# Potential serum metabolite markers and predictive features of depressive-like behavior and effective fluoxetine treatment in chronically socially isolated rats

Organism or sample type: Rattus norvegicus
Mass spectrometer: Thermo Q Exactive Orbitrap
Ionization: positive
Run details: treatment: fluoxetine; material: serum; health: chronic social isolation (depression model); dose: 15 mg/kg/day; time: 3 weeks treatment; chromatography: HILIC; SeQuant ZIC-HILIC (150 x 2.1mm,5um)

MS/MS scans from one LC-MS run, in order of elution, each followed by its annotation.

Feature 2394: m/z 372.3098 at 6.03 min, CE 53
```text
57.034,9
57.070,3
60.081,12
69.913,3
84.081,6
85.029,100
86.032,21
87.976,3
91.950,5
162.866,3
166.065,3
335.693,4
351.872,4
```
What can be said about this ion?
Composition C21H42NO4+; not identified further. Likely class: Fatty Acyls.
Assigned peaks: 57.034 = C3H5O+ | 60.081 = C3H10N+ | 84.081 = C5H10N+ | 85.029 = C4H5O2+

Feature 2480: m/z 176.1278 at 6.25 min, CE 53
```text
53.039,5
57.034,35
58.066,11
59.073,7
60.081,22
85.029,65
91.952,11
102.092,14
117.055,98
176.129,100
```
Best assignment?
Level 3: related to the [M+H]+ ion of Carnitine, C[N+](C)(C)CC(O)CC(=O)[O-], with +CH2 (+14.0157 Da). (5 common, 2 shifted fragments) So [M+H]+ of C8H17NO3. Probably one more CH2 (methylated form or homolog); the site is not known. The link is tentative.
Assigned peaks: 57.034 = C3H5O+ | 58.066 = C3H8N+ | 60.081 = C3H10N+ | 85.029 = C4H5O2+ | 102.092 = C5H12NO+ | 117.055 = C5H9O3+ | 176.129 = C8H18NO3+ (precursor)

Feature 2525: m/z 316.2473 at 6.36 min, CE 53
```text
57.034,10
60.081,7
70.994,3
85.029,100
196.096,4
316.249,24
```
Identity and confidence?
Composition C17H34NO4+; not identified further. Likely class: Fatty Acyls.
Assigned peaks: 57.034 = C3H5O+ | 60.081 = C3H10N+ | 85.029 = C4H5O2+ | 316.249 = C17H34NO4+ (precursor)

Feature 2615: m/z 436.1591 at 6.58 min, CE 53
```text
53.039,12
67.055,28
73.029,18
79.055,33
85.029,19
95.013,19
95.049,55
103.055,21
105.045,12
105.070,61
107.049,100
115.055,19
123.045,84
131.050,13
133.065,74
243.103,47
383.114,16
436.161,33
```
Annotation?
Likely formula C21H22O9 ([M+NH4]+, ion C21H26NO9+). Likely class: Isoflavonoids.
Assigned peaks: 53.039 = C4H5+ | 67.055 = C5H7+ | 73.029 = C3H5O2+ | 79.055 = C6H7+ | 85.029 = C4H5O2+ | 95.013 = C5H3O2+ | 95.049 = C6H7O+ | 103.055 = C8H7+ | 105.070 = C8H9+ | 107.049 = C7H7O+ | 115.055 = C9H7+ | 123.045 = C7H7O2+ | 131.050 = C9H7O+ | 133.065 = C9H9O+ | 243.103 = C15H15O3+ | 383.114 = C21H19O7+ | 436.161 = C21H26NO9+ (precursor)
Ranked candidates for C21H22O9 [M+NH4]+: Equol 7-O-glucuronide, O=C(O)C1OC(Oc2ccc3c(c2)OCC(c2ccc(O)cc2)C3)C(O)C(O)C1O (33%) | Equol 4'-O-glucuronide, O=C(O)C1OC(Oc2ccc(C3COc4cc(O)ccc4C3)cc2)C(O)C(O)C1O (6%) | none of these (61%)

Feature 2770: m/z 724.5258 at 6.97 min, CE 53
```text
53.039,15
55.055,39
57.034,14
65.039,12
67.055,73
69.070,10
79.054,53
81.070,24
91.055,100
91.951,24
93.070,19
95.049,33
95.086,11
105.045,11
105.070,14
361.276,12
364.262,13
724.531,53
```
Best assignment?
Composition C41H75NO7P+; not identified further. Likely class: Glycerophospholipids.
Assigned peaks: 53.039 = C4H5+ | 55.055 = C4H7+ | 57.034 = C3H5O+ | 65.039 = C5H5+ | 67.055 = C5H7+ | 69.070 = C5H9+ | 79.054 = C6H7+ | 81.070 = C6H9+ | 91.055 = C7H7+ | 93.070 = C7H9+ | 95.049 = C6H7O+ | 95.086 = C7H11+ | 105.070 = C8H9+ | 364.262 = C18H39NO4P+ | 724.531 = C41H75NO7P+ (precursor)

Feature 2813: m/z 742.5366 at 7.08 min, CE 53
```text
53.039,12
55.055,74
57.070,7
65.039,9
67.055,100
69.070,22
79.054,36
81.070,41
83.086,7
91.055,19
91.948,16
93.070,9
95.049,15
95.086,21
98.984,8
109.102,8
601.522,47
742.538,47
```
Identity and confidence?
Level 3: PE 36:3 | C41H76NO8P | [M+H]+.
Assigned peaks: 53.039 = C4H5+ | 55.055 = C4H7+ | 57.070 = C4H9+ | 65.039 = C5H5+ | 67.055 = C5H7+ | 69.070 = C5H9+ | 79.054 = C6H7+ | 81.070 = C6H9+ | 83.086 = C6H11+ | 91.055 = C7H7+ | 93.070 = C7H9+ | 95.049 = C6H7O+ | 95.086 = C7H11+ | 98.984 = H4O4P+ | 109.102 = C8H13+ | 601.522 = C39H69O4+ | 742.538 = C41H77NO8P+ (precursor)

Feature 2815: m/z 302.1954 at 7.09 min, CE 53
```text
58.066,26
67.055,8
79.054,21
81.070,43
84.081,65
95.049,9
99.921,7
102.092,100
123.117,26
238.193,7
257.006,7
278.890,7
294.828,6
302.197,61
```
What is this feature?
Likely formula C15H27NO5 ([M+H]+, ion C15H28NO5+).
Assigned peaks: 58.066 = C3H8N+ | 67.055 = C5H7+ | 79.054 = C6H7+ | 81.070 = C6H9+ | 84.081 = C5H10N+ | 95.049 = C6H7O+ | 102.092 = C5H12NO+ | 123.117 = C9H15+ | 302.197 = C15H28NO5+ (precursor)
Ranked candidates for C15H27NO5 [M+H]+: CC1(C)CC(OC(=O)CCC(=O)O)CC(C)(C)N1CCO (43%) | none of these (57%)

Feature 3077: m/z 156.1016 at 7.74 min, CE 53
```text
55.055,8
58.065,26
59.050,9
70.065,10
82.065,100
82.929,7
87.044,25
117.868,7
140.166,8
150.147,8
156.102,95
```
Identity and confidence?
Composition C8H14NO2+; not identified further.
Assigned peaks: 55.055 = C4H7+ | 58.065 = C3H8N+ | 59.050 = C3H7O+ | 70.065 = C4H8N+ | 82.065 = C5H8N+ | 87.044 = C4H7O2+ | 156.102 = C8H14NO2+ (precursor)

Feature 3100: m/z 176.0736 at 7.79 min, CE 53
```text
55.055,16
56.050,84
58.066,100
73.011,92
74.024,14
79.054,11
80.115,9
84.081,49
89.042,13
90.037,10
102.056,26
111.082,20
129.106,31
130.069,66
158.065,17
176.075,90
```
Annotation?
Likely formula C7H13NO2S ([M+H]+, ion C7H14NO2S+). Likely class: Carboxylic acids and derivatives.
Assigned peaks: 55.055 = C4H7+ | 56.050 = C3H6N+ | 58.066 = C3H8N+ | 73.011 = C3H5S+ | 74.024 = C2H4NO2+ | 79.054 = C6H7+ | 84.081 = C5H10N+ | 89.042 = C4H9S+ | 90.037 = C3H8NS+ | 102.056 = C4H8NO2+ | 111.082 = C7H11O+ | 130.069 = C6H12NS+ | 158.065 = C7H12NOS+ | 176.075 = C7H14NO2S+ (precursor)
Ranked candidates for C7H13NO2S [M+H]+: 2,2-dimethyl-1,3-thiazinane-4-carboxylic acid, CC1(C)NC(C(=O)O)CCS1 (40%) | 2-ethyl-1,3-thiazinane-4-carboxylic acid, CCC1NC(C(=O)O)CCS1 (20%) | none of these (40%)

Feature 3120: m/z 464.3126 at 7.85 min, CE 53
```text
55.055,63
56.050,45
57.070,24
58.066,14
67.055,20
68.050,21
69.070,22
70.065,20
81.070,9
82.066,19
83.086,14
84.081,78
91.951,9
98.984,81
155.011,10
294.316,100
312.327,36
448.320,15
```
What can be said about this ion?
Composition C23H47NO6P+; not identified further. Another ion of the same compound would help confirm this.
Assigned peaks: 55.055 = C4H7+ | 56.050 = C3H6N+ | 57.070 = C4H9+ | 58.066 = C3H8N+ | 67.055 = C5H7+ | 68.050 = C4H6N+ | 69.070 = C5H9+ | 70.065 = C4H8N+ | 81.070 = C6H9+ | 82.066 = C5H8N+ | 83.086 = C6H11+ | 84.081 = C5H10N+ | 98.984 = H4O4P+ | 155.011 = C3H8O5P+ | 294.316 = C20H40N+ | 312.327 = C20H42NO+

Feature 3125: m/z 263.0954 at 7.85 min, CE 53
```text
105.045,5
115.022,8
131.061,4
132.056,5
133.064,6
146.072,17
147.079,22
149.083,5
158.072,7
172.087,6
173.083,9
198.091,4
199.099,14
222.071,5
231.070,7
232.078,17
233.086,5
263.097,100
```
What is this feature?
Tentative: Thiochrome (C12H14N4OS, [M+H]+), CC1=C(CCO)SC2=Nc3nc(C)ncc3CN21, or a close isomer. Class: Organoheterocyclic compounds / Diazines.
Assigned peaks: 105.045 = C6H5N2+ | 115.022 = C5H7OS+ | 131.061 = C8H7N2+ | 132.056 = C7H6N3+ | 133.064 = C7H7N3+• | 146.072 = C8H8N3+ | 147.079 = C8H9N3+• | 158.072 = C9H8N3+ | 172.087 = C10H10N3+ | 173.083 = C9H9N4+ | 198.091 = C11H10N4+• | 199.099 = C11H11N4+ | 222.071 = C10H12N3OS+ | 231.070 = C11H11N4S+ | 232.078 = C11H12N4S+• | 233.086 = C11H13N4S+ | 263.097 = C12H15N4OS+ (precursor)

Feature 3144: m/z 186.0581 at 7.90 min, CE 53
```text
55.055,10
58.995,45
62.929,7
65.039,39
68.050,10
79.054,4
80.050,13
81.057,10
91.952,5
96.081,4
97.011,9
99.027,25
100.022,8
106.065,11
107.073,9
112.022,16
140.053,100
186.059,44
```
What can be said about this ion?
Likely formula C8H11NO2S ([M+H]+, ion C8H12NO2S+). Likely class: Azoles.
Assigned peaks: 55.055 = C4H7+ | 58.995 = C2H3S+ | 65.039 = C5H5+ | 68.050 = C4H6N+ | 79.054 = C6H7+ | 80.050 = C5H6N+ | 97.011 = C5H5S+ | 99.027 = C5H7S+ | 100.022 = C4H6NS+ | 106.065 = C7H8N+ | 112.022 = C5H6NS+ | 140.053 = C7H10NS+ | 186.059 = C8H12NO2S+ (precursor)

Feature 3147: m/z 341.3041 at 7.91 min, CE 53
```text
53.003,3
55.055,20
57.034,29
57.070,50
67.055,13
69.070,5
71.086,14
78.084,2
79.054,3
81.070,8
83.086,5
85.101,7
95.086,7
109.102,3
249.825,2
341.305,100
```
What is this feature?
Composition C21H41O3+; not identified further.
Assigned peaks: 53.003 = C3HO+ | 55.055 = C4H7+ | 57.034 = C3H5O+ | 57.070 = C4H9+ | 67.055 = C5H7+ | 69.070 = C5H9+ | 71.086 = C5H11+ | 79.054 = C6H7+ | 81.070 = C6H9+ | 83.086 = C6H11+ | 85.101 = C6H13+ | 95.086 = C7H11+ | 109.102 = C8H13+ | 341.305 = C21H41O3+ (precursor)

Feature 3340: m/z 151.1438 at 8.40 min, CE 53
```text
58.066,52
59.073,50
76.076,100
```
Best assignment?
Composition C6H19N2O2+; not identified further. Likely class: Organonitrogen compounds.
Assigned peaks: 58.066 = C3H8N+ | 76.076 = C3H10NO+

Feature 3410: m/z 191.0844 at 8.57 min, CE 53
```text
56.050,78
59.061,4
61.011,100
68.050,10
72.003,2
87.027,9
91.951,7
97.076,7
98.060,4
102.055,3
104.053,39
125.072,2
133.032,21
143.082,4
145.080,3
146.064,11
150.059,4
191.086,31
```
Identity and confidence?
Likely formula C7H14N2O2S ([M+H]+, ion C7H15N2O2S+). Likely class: Carboxylic acids and derivatives.
Assigned peaks: 56.050 = C3H6N+ | 59.061 = C2H7N2+ | 61.011 = C2H5S+ | 68.050 = C4H6N+ | 87.027 = C4H7S+ | 97.076 = C5H9N2+ | 98.060 = C5H8NO+ | 104.053 = C4H10NS+ | 133.032 = C5H9O2S+ | 143.082 = C6H11N2O2+ | 146.064 = C6H12NOS+ | 191.086 = C7H15N2O2S+ (precursor)
Ranked candidates for C7H14N2O2S [M+H]+: 2-(1-aminoethylideneamino)-4-methylsulfanylbutanoic acid, CSCCC(N=C(C)N)C(=O)O (38%) | none of these (62%)

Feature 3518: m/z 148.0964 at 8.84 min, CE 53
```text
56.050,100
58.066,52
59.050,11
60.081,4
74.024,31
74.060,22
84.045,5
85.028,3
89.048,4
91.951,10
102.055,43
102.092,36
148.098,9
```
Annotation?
Composition C6H14NO3+; not identified further. Likely class: Carboxylic acids and derivatives.
Assigned peaks: 56.050 = C3H6N+ | 58.066 = C3H8N+ | 59.050 = C3H7O+ | 60.081 = C3H10N+ | 74.024 = C2H4NO2+ | 74.060 = C3H8NO+ | 84.045 = C4H6NO+ | 102.055 = C4H8NO2+ | 102.092 = C5H12NO+ | 148.098 = C6H14NO3+ (precursor)

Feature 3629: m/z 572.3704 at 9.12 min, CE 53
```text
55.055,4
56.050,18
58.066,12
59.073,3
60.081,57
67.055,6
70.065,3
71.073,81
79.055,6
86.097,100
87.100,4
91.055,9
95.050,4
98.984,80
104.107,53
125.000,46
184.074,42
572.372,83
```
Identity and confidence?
Composition C30H55NO7P+; not identified further. Likely class: Glycerophospholipids.
Assigned peaks: 56.050 = C3H6N+ | 58.066 = C3H8N+ | 60.081 = C3H10N+ | 67.055 = C5H7+ | 79.055 = C6H7+ | 86.097 = C5H12N+ | 91.055 = C7H7+ | 95.050 = C6H7O+ | 98.984 = H4O4P+ | 104.107 = C5H14NO+ | 125.000 = C2H6O4P+ | 184.074 = C5H15NO4P+ | 572.372 = C30H55NO7P+ (precursor)

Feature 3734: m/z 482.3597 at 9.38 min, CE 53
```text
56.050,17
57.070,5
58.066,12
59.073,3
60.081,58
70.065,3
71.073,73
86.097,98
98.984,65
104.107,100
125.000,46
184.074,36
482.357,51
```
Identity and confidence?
C24H52NO6P, seen as [M+H]+: LPC O-16:0. (ether lysophosphatidylcholine).
Assigned peaks: 56.050 = C3H6N+ | 57.070 = C4H9+ | 58.066 = C3H8N+ | 60.081 = C3H10N+ | 86.097 = C5H12N+ | 98.984 = H4O4P+ | 104.107 = C5H14NO+ | 125.000 = C2H6O4P+ | 184.074 = C5H15NO4P+ | 482.357 = C24H53NO6P+ (precursor)

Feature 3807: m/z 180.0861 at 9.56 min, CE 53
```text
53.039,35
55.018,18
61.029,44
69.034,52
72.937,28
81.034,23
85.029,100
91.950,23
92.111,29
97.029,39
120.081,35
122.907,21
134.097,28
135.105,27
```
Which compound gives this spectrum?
Composition C6H14NO5+; not identified further.
Assigned peaks: 53.039 = C4H5+ | 55.018 = C3H3O+ | 61.029 = C2H5O2+ | 69.034 = C4H5O+ | 81.034 = C5H5O+ | 85.029 = C4H5O2+ | 97.029 = C5H5O2+

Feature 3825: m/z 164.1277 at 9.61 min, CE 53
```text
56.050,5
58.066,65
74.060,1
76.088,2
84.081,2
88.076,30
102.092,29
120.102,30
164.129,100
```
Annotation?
Composition C7H18NO3+; not identified further.
Assigned peaks: 56.050 = C3H6N+ | 58.066 = C3H8N+ | 88.076 = C4H10NO+ | 102.092 = C5H12NO+ | 120.102 = C5H14NO2+ | 164.129 = C7H18NO3+ (precursor)

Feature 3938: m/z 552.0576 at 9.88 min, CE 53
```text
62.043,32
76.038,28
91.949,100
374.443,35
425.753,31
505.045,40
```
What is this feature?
No annotation.

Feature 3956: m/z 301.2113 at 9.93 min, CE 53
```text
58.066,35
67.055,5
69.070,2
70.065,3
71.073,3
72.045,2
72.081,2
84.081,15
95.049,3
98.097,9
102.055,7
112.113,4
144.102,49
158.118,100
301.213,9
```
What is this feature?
C15H29N2O4+ fits the precursor and fragments; [M+H]+ of C15H28N2O4. Structure not assigned.
Assigned peaks: 58.066 = C3H8N+ | 67.055 = C5H7+ | 84.081 = C5H10N+ | 98.097 = C6H12N+ | 102.055 = C4H8NO2+ | 112.113 = C7H14N+ | 144.102 = C7H14NO2+ | 158.118 = C8H16NO2+ | 301.213 = C15H29N2O4+ (precursor)

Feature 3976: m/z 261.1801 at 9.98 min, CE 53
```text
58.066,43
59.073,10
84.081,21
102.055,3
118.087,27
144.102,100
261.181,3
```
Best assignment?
Ion formula probably C12H25N2O4+.
Assigned peaks: 58.066 = C3H8N+ | 84.081 = C5H10N+ | 118.087 = C5H12NO2+ | 144.102 = C7H14NO2+ | 261.181 = C12H25N2O4+ (precursor)

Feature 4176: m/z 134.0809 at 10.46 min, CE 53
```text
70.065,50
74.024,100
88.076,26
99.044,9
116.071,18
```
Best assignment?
Likely formula C5H11NO3 ([M+H]+, ion C5H12NO3+). Likely class: Carboxylic acids and derivatives.
Assigned peaks: 70.065 = C4H8N+ | 74.024 = C2H4NO2+ | 88.076 = C4H10NO+ | 99.044 = C5H7O2+ | 116.071 = C5H10NO2+

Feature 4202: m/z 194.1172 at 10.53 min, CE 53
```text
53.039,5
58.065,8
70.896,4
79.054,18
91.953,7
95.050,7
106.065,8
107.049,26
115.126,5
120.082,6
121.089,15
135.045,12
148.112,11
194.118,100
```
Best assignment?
Composition C11H16NO2+; not identified further.
Assigned peaks: 53.039 = C4H5+ | 58.065 = C3H8N+ | 79.054 = C6H7+ | 95.050 = C6H7O+ | 106.065 = C7H8N+ | 107.049 = C7H7O+ | 120.082 = C8H10N+ | 121.089 = C8H11N+• | 135.045 = C8H7O2+ | 148.112 = C10H14N+ | 194.118 = C11H16NO2+ (precursor)
Ranked candidates for C11H15NO2 [M+H]+: 2-phenyl-2-(trimethylazaniumyl)acetate, C[N+](C)(C)C(C(=O)[O-])c1ccccc1 (15%) | none of these (85%)

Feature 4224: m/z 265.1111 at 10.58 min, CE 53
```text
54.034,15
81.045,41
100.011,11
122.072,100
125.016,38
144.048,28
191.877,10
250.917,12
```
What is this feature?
Composition C12H17N4OS+; not identified further. Likely class: Diazines.
Assigned peaks: 54.034 = C3H4N+ | 81.045 = C4H5N2+ | 122.072 = C6H8N3+ | 144.048 = C6H10NOS+

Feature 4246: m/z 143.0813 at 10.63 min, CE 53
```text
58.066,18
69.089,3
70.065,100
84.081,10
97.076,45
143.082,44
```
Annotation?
Likely formula C6H10N2O2 ([M+H]+, ion C6H11N2O2+). Likely class: Carboxylic acids and derivatives.
Assigned peaks: 58.066 = C3H8N+ | 70.065 = C4H8N+ | 84.081 = C5H10N+ | 97.076 = C5H9N2+ | 143.082 = C6H11N2O2+ (precursor)
Ranked candidates for C6H10N2O2 [M+H]+: N=CN1CCCC1C(=O)O (in silico) (14%) | 4,5,6,7-tetrahydro-1H-1,3-diazepine-7-carboxylic acid, O=C(O)C1CCCN=CN1 (4%) | 1-methyl-5,6-dihydro-4H-pyrimidine-4-carboxylic acid, CN1C=NC(C(=O)O)CC1 (3%) | none of these (79%)

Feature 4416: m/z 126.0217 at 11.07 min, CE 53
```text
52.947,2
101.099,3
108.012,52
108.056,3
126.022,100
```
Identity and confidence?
Composition C2H8NO3S+; not identified further. May be an in-source fragment.
Assigned peaks: 108.012 = C2H6NO2S+ | 126.022 = C2H8NO3S+ (precursor)

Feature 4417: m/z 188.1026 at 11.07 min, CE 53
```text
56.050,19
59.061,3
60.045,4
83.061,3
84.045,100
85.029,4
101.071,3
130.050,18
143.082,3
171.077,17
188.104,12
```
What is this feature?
Level 3: related to the [M+H]+ ion of Aceglutamide, CC(O)=NC(CCC(=N)O)C(=O)O, with +HN -O (-0.9840 Da). (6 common, 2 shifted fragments) Formula C7H13N3O3, [M+H]+. Suggests O replaced by NH (such as acid to amide). The link is tentative.
Assigned peaks: 56.050 = C3H6N+ | 59.061 = C2H7N2+ | 60.045 = C2H6NO+ | 83.061 = C4H7N2+ | 84.045 = C4H6NO+ | 101.071 = C4H9N2O+ | 130.050 = C5H8NO3+ | 143.082 = C6H11N2O2+ | 171.077 = C7H11N2O3+ | 188.104 = C7H14N3O3+ (precursor)
